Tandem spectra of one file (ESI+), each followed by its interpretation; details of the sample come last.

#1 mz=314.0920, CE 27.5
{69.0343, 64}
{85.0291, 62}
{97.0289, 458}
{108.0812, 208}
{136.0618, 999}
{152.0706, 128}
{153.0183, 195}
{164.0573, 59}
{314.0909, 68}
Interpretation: Tentative: 5'-Deoxy-5'-(methylsulfinyl)adenosine (C11H15N5O4S, [M+H]+), CS(=O)CC1OC(n2cnc3c(N)ncnc32)C(O)C1O, or a close isomer. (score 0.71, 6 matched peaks).
Peaks:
  69.0343 = C4H5O+
  97.0289 = C5H5O2+
  136.0618 = C5H6N5+
  152.0706 = C8H10NO2+
  164.0573 = C6H6N5O+
  314.0909 = precursor

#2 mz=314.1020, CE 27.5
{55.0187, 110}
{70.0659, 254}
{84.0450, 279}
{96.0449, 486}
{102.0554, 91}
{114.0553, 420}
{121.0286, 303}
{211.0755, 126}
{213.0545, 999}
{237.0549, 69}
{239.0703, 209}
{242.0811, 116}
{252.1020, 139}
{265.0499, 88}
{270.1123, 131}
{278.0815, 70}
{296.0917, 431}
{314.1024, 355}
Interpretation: Ion C17H16NO5+, likely [M+H]+ of C17H15NO5; structure open. (p = 0.82).
Peaks:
  55.0187 = C3H3O+
  70.0659 = C4H8N+
  84.0450 = C4H6NO+
  96.0449 = C5H6NO+
  102.0554 = C4H8NO2+
  114.0553 = C5H8NO2+
  121.0286 = C7H5O2+
  211.0755 = C14H11O2+
  213.0545 = C13H9O3+
  237.0549 = C15H9O3+ (C2H7NO2 lost)
  239.0703 = C15H11O3+ (C2H5NO2 lost)
  242.0811 = C14H12NO3+ (C3H4O2 lost)
  252.1020 = C16H14NO2+ (CH2O3 lost)
  265.0499 = C16H9O4+ (CH7NO lost)
  270.1123 = C16H16NO3+ (CO2 lost)
  278.0815 = C17H12NO3+ (2 H2O lost)
  296.0917 = C17H14NO4+ (H2O lost)
  314.1024 = precursor

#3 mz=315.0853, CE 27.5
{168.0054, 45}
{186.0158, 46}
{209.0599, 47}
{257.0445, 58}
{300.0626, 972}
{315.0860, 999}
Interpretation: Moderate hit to Pectolinarigenin, COc1ccc(-c2cc(=O)c3c(O)c(OC)c(O)cc3o2)cc1; C17H14O6 as [M+H]+. The formula is firmer than the structure. Ambiguous: Irisolidone (COc1ccc(-c2coc3cc(O)c(OC)c(O)c3c2=O)cc1) fits too. Belongs to Phenylpropanoids and polyketides > Flavonoids.
Peaks:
  257.0445 = C14H9O5+ (C3H6O lost)
  300.0626 = C16H12O6+•
  315.0860 = precursor

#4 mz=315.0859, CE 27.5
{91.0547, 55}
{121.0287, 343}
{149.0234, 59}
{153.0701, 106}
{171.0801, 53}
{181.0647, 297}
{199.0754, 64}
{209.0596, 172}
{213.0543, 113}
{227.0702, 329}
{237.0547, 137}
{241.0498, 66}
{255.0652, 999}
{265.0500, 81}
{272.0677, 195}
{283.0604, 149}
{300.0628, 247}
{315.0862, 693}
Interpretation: Ion formula C17H15O6+; adduct and structure open. (p = 0.99).
Peaks:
  91.0547 = C7H7+
  121.0287 = C7H5O2+
  149.0234 = C8H5O3+
  153.0701 = C12H9+
  171.0801 = C12H11O+
  181.0647 = C13H9O+
  199.0754 = C13H11O2+
  209.0596 = C14H9O2+
  213.0543 = C13H9O3+
  227.0702 = C14H11O3+ (C3H4O3 lost)
  237.0547 = C15H9O3+ (C2H6O3 lost)
  241.0498 = C14H9O4+ (C3H6O2 lost)
  255.0652 = C15H11O4+ (C2H4O2 lost)
  265.0500 = C16H9O4+ (CH6O2 lost)
  272.0677 = C15H12O5+•
  283.0604 = C16H11O5+ (CH4O lost)
  300.0628 = C16H12O6+•
  315.0862 = precursor

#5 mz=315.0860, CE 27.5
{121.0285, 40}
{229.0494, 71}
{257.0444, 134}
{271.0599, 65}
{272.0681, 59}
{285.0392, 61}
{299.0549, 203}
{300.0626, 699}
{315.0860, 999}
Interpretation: [M+H]+ of Jaranol (C17H14O6); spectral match. COc1cc(O)c2c(=O)c(OC)c(-c3ccc(O)cc3)oc2c1 No standard was run, so an isomer is possible. Class: Flavonoids. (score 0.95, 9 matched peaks).
Peaks:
  121.0285 = C7H5O2+
  229.0494 = C13H9O4+ (C4H6O2 lost)
  257.0444 = C14H9O5+ (C3H6O lost)
  271.0599 = C15H11O5+ (C2H4O lost)
  299.0549 = C16H11O6+ (CH4 lost)
  300.0626 = C16H12O6+•
  315.0860 = precursor

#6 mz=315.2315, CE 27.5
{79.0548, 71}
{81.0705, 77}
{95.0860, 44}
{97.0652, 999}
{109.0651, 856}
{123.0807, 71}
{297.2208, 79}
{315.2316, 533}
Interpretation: C21H30O2, seen as [M+H]+. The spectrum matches progesterone, CC(=O)C1CCC2C3CCC4=CC(=O)CCC4(C)C3CCC12C (MSI level 2). Ambiguous: CC(=O)C1CCC2C3CC=C4CC(=O)CCC4(C)C3CCC12C fits too.
Peaks:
  79.0548 = C6H7+
  81.0705 = C6H9+
  95.0860 = C7H11+
  97.0652 = C6H9O+
  109.0651 = C7H9O+
  123.0807 = C8H11O+
  297.2208 = C21H29O+ (H2O lost)
  315.2316 = precursor

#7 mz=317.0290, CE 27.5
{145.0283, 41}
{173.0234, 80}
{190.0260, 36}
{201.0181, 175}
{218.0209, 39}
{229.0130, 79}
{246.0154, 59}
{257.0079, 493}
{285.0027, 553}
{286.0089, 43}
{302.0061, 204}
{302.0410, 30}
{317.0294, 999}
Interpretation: Ion C15H9O8+, likely [M+H]+ of C15H8O8; structure open. (p = 0.95).
Peaks:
  145.0283 = C9H5O2+
  317.0294 = precursor

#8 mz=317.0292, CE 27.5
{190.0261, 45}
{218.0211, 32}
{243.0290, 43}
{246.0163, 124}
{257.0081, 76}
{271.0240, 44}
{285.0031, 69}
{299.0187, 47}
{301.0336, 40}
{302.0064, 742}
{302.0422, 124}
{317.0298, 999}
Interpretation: Ion C15H9O8+, likely [M+H]+ of C15H8O8; structure open. (p = 0.97).
Peaks:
  243.0290 = C13H7O5+ (C2H2O3 lost)
  317.0298 = precursor

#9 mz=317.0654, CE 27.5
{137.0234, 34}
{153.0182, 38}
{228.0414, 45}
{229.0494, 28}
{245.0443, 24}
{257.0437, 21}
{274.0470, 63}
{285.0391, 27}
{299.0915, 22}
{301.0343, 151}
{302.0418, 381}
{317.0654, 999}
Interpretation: [M+H]+, C16H12O7, COc1c(-c2ccc(O)c(O)c2)oc2cc(O)cc(O)c2c1=O, 3-O-methylquercetin [level 2] Alternative with the same formula: Azaleatin (COc1cc(O)cc2oc(-c3ccc(O)c(O)c3)c(O)c(=O)c12). (Flavonoids).
Peaks:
  137.0234 = C7H5O3+
  153.0182 = C7H5O4+
  228.0414 = C13H8O4+•
  229.0494 = C13H9O4+ (C3H4O3 lost)
  245.0443 = C13H9O5+ (C3H4O2 lost)
  274.0470 = C14H10O6+•
  285.0391 = C15H9O6+ (CH4O lost)
  301.0343 = C15H9O7+ (CH4 lost)
  302.0418 = C15H10O7+•
  317.0654 = precursor

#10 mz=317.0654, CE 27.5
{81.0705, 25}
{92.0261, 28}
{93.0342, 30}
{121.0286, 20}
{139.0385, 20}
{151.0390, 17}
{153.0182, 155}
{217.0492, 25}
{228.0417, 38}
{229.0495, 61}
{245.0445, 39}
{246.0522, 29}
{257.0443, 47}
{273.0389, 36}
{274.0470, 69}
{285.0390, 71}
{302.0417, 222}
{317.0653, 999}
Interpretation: Ion formula C16H13O7+; adduct and structure open. Class: Flavonoids. (p = 1.00).
Peaks:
  92.0261 = C6H4O+•
  93.0342 = C6H5O+
  121.0286 = C7H5O2+
  139.0385 = C7H7O3+
  151.0390 = C8H7O3+
  153.0182 = C7H5O4+
  217.0492 = C12H9O4+
  228.0417 = C13H8O4+•
  229.0495 = C13H9O4+ (C3H4O3 lost)
  245.0445 = C13H9O5+ (C3H4O2 lost)
  246.0522 = C13H10O5+•
  257.0443 = C14H9O5+ (C2H4O2 lost)
  273.0389 = C14H9O6+ (C2H4O lost)
  274.0470 = C14H10O6+•
  285.0390 = C15H9O6+ (CH4O lost)
  302.0417 = C15H10O7+•
  317.0653 = precursor

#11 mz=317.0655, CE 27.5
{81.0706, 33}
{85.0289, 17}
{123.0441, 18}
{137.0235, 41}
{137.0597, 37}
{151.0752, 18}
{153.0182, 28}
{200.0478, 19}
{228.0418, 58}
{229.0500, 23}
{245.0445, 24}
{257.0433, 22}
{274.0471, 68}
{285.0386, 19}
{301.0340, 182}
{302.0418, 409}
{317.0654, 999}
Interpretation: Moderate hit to 3-O-methylquercetin, COc1c(-c2ccc(O)c(O)c2)oc2cc(O)cc(O)c2c1=O; C16H12O7 as [M+H]+. The formula is firmer than the structure. The isomer Azaleatin (COc1cc(O)cc2oc(-c3ccc(O)c(O)c3)c(O)c(=O)c12) fits about as well. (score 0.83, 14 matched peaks).
Peaks:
  137.0235 = C7H5O3+
  153.0182 = C7H5O4+
  228.0418 = C13H8O4+•
  229.0500 = C13H9O4+ (C3H4O3 lost)
  245.0445 = C13H9O5+ (C3H4O2 lost)
  274.0471 = C14H10O6+•
  301.0340 = C15H9O7+ (CH4 lost)
  302.0418 = C15H10O7+•
  317.0654 = precursor

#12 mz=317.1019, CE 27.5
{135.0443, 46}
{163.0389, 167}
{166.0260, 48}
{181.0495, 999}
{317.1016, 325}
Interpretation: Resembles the [M+H]+ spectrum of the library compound (COc1cc(O)c(C(=O)C=Cc2ccco2)c(OC)c1, m/z 275.0914); the precursor differs by +C2H2O. Ion C17H17O6+, neutral C17H16O6.
Peaks:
  135.0443 = C8H7O2+
  163.0389 = C9H7O3+
  181.0495 = C9H9O4+
  317.1016 = precursor

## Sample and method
Species named by the depositors: Carya illinoinensis
Acquired on: Q Exactive
Dataset: Reference metabolome of Carya illinoinensis, several tissues, redundant spectra removed
